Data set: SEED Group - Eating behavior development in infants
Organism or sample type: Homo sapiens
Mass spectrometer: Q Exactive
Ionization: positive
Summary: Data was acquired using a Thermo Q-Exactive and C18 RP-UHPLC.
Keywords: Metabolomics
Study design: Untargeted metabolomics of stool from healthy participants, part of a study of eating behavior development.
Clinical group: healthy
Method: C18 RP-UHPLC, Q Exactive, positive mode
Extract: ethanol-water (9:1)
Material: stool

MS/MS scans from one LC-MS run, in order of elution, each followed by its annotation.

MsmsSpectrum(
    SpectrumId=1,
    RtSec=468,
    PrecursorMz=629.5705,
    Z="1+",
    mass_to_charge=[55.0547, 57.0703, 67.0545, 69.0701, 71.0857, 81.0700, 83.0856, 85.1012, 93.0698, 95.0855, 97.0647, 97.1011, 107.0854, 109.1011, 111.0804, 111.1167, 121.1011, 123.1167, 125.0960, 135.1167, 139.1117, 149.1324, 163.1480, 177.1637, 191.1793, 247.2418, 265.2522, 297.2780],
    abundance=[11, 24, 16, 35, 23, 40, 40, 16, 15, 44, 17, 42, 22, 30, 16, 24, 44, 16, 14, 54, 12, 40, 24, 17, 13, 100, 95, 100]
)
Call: Ion formula C38H77O6+; adduct and structure open. Likely class: Fatty Acyls. Estimated probability 0.99.
Assigned peaks: 297.2780 = C19H37O2+ | 265.2522 = C18H33O+ | 247.2418 = C18H31+ | 191.1793 = C14H23+ | 177.1637 = C13H21+ | 163.1480 = C12H19+ | 149.1324 = C11H17+ | 139.1117 = C9H15O+ | 135.1167 = C10H15+ | 125.0960 = C8H13O+ | 123.1167 = C9H15+ | 121.1011 = C9H13+ | 111.1167 = C8H15+ | 111.0804 = C7H11O+ | 109.1011 = C8H13+ | 107.0854 = C8H11+ | 97.1011 = C7H13+ | 97.0647 = C6H9O+ | 95.0855 = C7H11+ | 93.0698 = C7H9+ | 85.1012 = C6H13+ | 83.0856 = C6H11+ | 81.0700 = C6H9+ | 71.0857 = C5H11+ | 69.0701 = C5H9+ | 67.0545 = C5H7+ | 57.0703 = C4H9+ | 55.0547 = C4H7+

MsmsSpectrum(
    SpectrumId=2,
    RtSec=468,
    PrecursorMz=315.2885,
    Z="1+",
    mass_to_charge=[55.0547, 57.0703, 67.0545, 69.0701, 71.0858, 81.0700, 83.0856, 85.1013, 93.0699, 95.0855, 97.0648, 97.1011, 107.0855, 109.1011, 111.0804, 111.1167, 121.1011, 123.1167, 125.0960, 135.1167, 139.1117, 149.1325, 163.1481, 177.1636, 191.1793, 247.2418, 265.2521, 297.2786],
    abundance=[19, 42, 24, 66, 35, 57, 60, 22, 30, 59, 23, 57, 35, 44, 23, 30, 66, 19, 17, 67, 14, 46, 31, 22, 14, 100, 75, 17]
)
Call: Ion C19H39O3+, likely [M+H]+ of C19H38O3; structure open. Likely class: Fatty Acyls. Estimated probability 0.95.
Assigned peaks: 297.2786 = C19H37O2+ (loss of H2O) | 265.2521 = C18H33O+ (loss of CH6O2) | 247.2418 = C18H31+ (loss of CH8O3) | 163.1481 = C12H19+ | 149.1325 = C11H17+ | 139.1117 = C9H15O+ | 135.1167 = C10H15+ | 125.0960 = C8H13O+ | 123.1167 = C9H15+ | 121.1011 = C9H13+ | 111.1167 = C8H15+ | 111.0804 = C7H11O+ | 109.1011 = C8H13+ | 107.0855 = C8H11+ | 97.1011 = C7H13+ | 97.0648 = C6H9O+ | 95.0855 = C7H11+ | 93.0699 = C7H9+ | 85.1013 = C6H13+ | 83.0856 = C6H11+ | 81.0700 = C6H9+ | 71.0858 = C5H11+ | 69.0701 = C5H9+ | 67.0545 = C5H7+ | 57.0703 = C4H9+ | 55.0547 = C4H7+

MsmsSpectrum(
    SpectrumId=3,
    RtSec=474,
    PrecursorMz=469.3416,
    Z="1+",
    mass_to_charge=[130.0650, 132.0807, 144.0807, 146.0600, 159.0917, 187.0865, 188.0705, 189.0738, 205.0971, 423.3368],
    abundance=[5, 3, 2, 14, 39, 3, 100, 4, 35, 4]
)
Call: Ion C29H45N2O3+, likely [M+H]+ of C29H44N2O3; structure open. Likely class: Carboxylic acids and derivatives. Estimated probability 0.99.
Assigned peaks: 423.3368 = C28H43N2O+ (loss of CH2O2) | 205.0971 = C11H13N2O2+ | 188.0705 = C11H10NO2+ | 159.0917 = C10H11N2+ | 146.0600 = C9H8NO+ | 130.0650 = C9H8N+

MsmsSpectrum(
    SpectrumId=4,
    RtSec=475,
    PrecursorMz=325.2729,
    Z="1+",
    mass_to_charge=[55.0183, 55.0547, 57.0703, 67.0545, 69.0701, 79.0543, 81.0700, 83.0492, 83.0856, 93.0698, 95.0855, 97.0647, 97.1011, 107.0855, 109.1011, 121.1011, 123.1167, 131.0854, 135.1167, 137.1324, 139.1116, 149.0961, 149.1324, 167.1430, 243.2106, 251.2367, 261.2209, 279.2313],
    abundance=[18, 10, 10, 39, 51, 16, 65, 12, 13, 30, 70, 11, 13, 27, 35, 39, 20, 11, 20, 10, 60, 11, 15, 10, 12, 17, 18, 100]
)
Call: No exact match. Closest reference: 8-hydroxy-8-(3-octyloxiran-2-yl)octanoic acid, CCCCCCCCC1OC1C(O)CCCCCCC(=O)O ([M+H-H2O]+ 297.2424), shifted by +28.0313 (+C2H4). Ion formula C20H37O3+. Probably C2H4 more (chain two carbons longer, or two methyls); the site is not known. Treat the relationship as a lead only.
Assigned peaks: 279.2313 = C18H31O2+ (loss of C2H6O) | 261.2209 = C18H29O+ (loss of C2H8O2) | 251.2367 = C17H31O+ (loss of C3H6O2) | 243.2106 = C18H27+ (loss of C2H10O3) | 149.1324 = C11H17+ | 149.0961 = C10H13O+ | 139.1116 = C9H15O+ | 137.1324 = C10H17+ | 135.1167 = C10H15+ | 131.0854 = C10H11+ | 123.1167 = C9H15+ | 121.1011 = C9H13+ | 109.1011 = C8H13+ | 107.0855 = C8H11+ | 97.1011 = C7H13+ | 97.0647 = C6H9O+ | 95.0855 = C7H11+ | 93.0698 = C7H9+ | 83.0856 = C6H11+ | 81.0700 = C6H9+ | 79.0543 = C6H7+ | 69.0701 = C5H9+ | 67.0545 = C5H7+ | 57.0703 = C4H9+ | 55.0547 = C4H7+

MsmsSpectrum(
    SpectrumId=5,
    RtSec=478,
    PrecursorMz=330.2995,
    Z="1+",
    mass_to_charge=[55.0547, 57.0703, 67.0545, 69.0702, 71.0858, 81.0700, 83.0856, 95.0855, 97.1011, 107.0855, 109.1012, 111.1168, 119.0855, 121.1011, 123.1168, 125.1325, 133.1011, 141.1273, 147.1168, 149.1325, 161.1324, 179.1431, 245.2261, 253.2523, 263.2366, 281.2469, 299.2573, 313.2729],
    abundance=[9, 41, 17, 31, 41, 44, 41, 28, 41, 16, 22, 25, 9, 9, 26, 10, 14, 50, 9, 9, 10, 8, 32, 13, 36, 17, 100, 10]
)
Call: Ion C19H40NO3+, likely [M+NH4]+ of C19H36O3; structure open. Likely class: Fatty Acyls. Estimated probability 0.89.
Assigned peaks: 313.2729 = C19H37O3+ (loss of NH3) | 299.2573 = C18H35O3+ (loss of CH5N) | 281.2469 = C18H33O2+ (loss of CH7NO) | 263.2366 = C18H31O+ (loss of CH9NO2) | 253.2523 = C17H33O+ (loss of C2H7NO2) | 245.2261 = C18H29+ (loss of CH11NO3) | 179.1431 = C12H19O+ | 161.1324 = C12H17+ | 149.1325 = C11H17+ | 147.1168 = C11H15+ | 141.1273 = C9H17O+ | 125.1325 = C9H17+ | 123.1168 = C9H15+ | 121.1011 = C9H13+ | 119.0855 = C9H11+ | 111.1168 = C8H15+ | 109.1012 = C8H13+ | 107.0855 = C8H11+ | 97.1011 = C7H13+ | 95.0855 = C7H11+ | 83.0856 = C6H11+ | 81.0700 = C6H9+ | 71.0858 = C5H11+ | 69.0702 = C5H9+ | 67.0545 = C5H7+ | 57.0703 = C4H9+ | 55.0547 = C4H7+

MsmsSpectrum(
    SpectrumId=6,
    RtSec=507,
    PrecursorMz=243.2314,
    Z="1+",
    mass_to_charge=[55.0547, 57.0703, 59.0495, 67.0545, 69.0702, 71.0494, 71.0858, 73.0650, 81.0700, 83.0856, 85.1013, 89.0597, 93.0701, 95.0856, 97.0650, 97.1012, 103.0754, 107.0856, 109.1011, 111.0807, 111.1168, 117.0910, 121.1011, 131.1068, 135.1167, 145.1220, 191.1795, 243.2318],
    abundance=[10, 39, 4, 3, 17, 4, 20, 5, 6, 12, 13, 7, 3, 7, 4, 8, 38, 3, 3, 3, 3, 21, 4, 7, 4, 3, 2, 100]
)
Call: Ion C15H31O2+, likely [M+H]+ of C15H30O2; structure open. Likely class: Fatty Acyls. Estimated probability 0.97.
Assigned peaks: 243.2318 = precursor | 191.1795 = C14H23+ (loss of CH8O2) | 145.1220 = C8H17O2+ (loss of C7H14) | 131.1068 = C7H15O2+ | 121.1011 = C9H13+ | 117.0910 = C6H13O2+ | 111.1168 = C8H15+ | 111.0807 = C7H11O+ | 109.1011 = C8H13+ | 107.0856 = C8H11+ | 103.0754 = C5H11O2+ | 97.1012 = C7H13+ | 97.0650 = C6H9O+ | 95.0856 = C7H11+ | 93.0701 = C7H9+ | 85.1013 = C6H13+ | 83.0856 = C6H11+ | 81.0700 = C6H9+ | 73.0650 = C4H9O+ | 71.0858 = C5H11+ | 71.0494 = C4H7O+ | 69.0702 = C5H9+ | 67.0545 = C5H7+ | 59.0495 = C3H7O+ | 57.0703 = C4H9+ | 55.0547 = C4H7+
Possible structures for C15H30O2 [M+H]+ (probability): Methyl tetradecanoate, CCCCCCCCCCCCCC(=O)OC (10%) | not listed (90%)

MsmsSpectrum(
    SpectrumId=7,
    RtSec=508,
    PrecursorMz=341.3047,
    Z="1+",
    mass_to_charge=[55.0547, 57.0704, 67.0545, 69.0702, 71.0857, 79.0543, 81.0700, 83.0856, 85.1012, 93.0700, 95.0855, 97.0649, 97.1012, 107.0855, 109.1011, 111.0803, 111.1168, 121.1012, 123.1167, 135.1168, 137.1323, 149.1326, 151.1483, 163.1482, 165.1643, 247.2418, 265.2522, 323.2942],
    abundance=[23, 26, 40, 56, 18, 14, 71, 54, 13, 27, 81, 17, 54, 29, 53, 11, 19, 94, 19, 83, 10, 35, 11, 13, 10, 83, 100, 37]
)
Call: Ion formula C21H41O3+; adduct and structure open. Likely class: Fatty Acyls. Estimated probability 1.00.
Assigned peaks: 323.2942 = C21H39O2+ (loss of H2O) | 265.2522 = C18H33O+ (loss of C3H8O2) | 247.2418 = C18H31+ (loss of C3H10O3) | 165.1643 = C12H21+ | 163.1482 = C12H19+ | 151.1483 = C11H19+ | 149.1326 = C11H17+ | 137.1323 = C10H17+ | 135.1168 = C10H15+ | 123.1167 = C9H15+ | 121.1012 = C9H13+ | 111.1168 = C8H15+ | 111.0803 = C7H11O+ | 109.1011 = C8H13+ | 107.0855 = C8H11+ | 97.1012 = C7H13+ | 97.0649 = C6H9O+ | 95.0855 = C7H11+ | 93.0700 = C7H9+ | 85.1012 = C6H13+ | 83.0856 = C6H11+ | 81.0700 = C6H9+ | 79.0543 = C6H7+ | 71.0857 = C5H11+ | 69.0702 = C5H9+ | 67.0545 = C5H7+ | 57.0704 = C4H9+ | 55.0547 = C4H7+

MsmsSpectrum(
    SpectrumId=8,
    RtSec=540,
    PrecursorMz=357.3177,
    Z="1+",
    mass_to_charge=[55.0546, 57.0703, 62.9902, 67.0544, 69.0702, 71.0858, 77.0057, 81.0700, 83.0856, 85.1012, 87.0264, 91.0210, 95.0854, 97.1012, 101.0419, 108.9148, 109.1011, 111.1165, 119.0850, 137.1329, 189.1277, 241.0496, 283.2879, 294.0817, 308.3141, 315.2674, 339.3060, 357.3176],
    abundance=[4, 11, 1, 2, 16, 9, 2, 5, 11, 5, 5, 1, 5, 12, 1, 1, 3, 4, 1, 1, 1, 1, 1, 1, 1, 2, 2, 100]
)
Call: Formula C22H41FO2 ([M+H]+), rings plus double bonds: 2. No structure assigned.
Assigned peaks: 357.3176 = precursor | 339.3060 = C22H40FO+ (loss of H2O) | 315.2674 = C19H36FO2+ (loss of C3H6) | 137.1329 = C10H17+ | 119.0850 = C9H11+ | 111.1165 = C8H15+ | 109.1011 = C8H13+ | 97.1012 = C7H13+ | 95.0854 = C7H11+ | 85.1012 = C6H13+ | 83.0856 = C6H11+ | 81.0700 = C6H9+ | 71.0858 = C5H11+ | 69.0702 = C5H9+ | 67.0544 = C5H7+ | 57.0703 = C4H9+ | 55.0546 = C4H7+

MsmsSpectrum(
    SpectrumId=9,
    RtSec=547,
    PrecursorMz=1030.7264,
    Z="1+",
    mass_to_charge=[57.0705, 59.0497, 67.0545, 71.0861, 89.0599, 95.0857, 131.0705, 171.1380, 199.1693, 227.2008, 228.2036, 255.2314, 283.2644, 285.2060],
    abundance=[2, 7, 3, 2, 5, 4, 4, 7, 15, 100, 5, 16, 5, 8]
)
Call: No annotation.

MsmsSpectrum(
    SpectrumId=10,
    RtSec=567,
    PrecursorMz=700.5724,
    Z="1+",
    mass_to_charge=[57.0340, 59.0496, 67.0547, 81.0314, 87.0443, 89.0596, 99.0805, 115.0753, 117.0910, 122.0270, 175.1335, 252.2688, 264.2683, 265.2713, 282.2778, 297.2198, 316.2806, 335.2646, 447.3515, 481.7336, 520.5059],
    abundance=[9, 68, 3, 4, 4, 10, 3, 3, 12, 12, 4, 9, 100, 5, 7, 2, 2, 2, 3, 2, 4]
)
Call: Level 3: HexCer 18:1;O2/16:0 | C40H77NO8 | [M+H]+. Double-bond positions are not determined.
Assigned peaks: 520.5059 = C34H66NO2+ | 282.2778 = C18H36NO+ | 264.2683 = C18H34N+ | 252.2688 = C17H34N+ | 117.0910 = C6H13O2+ | 59.0496 = C3H7O+ | 57.0340 = C3H5O+
